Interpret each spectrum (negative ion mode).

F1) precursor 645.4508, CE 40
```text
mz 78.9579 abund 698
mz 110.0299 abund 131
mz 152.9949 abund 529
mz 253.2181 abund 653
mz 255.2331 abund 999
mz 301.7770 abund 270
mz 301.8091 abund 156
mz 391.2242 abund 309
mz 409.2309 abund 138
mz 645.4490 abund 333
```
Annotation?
Lipid: PA 16:0_16:1 (C35H67O8P, [M-H]-). Retention 4.7 min.
Peak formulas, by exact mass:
152.9949 C3H6O5P-
255.2331 C16H31O2-
391.2242 C19H36O6P-
645.4490 C35H66O8P- (precursor)

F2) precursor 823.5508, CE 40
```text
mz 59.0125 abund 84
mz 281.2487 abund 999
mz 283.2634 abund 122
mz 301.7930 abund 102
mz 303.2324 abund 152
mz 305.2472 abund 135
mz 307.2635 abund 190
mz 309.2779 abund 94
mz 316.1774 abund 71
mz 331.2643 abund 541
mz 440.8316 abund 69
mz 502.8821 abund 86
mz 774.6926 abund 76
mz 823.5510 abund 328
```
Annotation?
Ion formula C46H80O10P-; adduct and structure open. Class: Glycerophospholipids. Confidence 1.00. Retention 4.7 min.
Peak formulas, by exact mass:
281.2487 C18H33O2-
283.2634 C18H35O2-
303.2324 C20H31O2-
307.2635 C20H35O2-
331.2643 C22H35O2-
823.5510 C46H80O10P- (precursor)

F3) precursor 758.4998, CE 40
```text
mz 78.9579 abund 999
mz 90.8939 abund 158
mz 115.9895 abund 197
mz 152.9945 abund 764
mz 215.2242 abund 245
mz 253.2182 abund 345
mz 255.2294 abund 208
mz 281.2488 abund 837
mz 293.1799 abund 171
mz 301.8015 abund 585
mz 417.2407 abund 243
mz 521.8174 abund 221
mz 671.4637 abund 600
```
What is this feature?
PS 16:1_18:1, C40H74NO10P, [M-H]-; phosphatidylserine by its class-specific fragments. Retention 4.7 min.
Peak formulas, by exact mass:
281.2488 C18H33O2-
417.2407 C21H38O6P-
671.4637 C37H68O8P- loss of C3H5NO2

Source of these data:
Organism: Homo sapiens
Acquired on: Thermo Q Exactive HF hybrid Orbitrap
Strain: A549
Material: A549 cells
Time: 4 days
Treatment: mock infection (DMEM only)
Data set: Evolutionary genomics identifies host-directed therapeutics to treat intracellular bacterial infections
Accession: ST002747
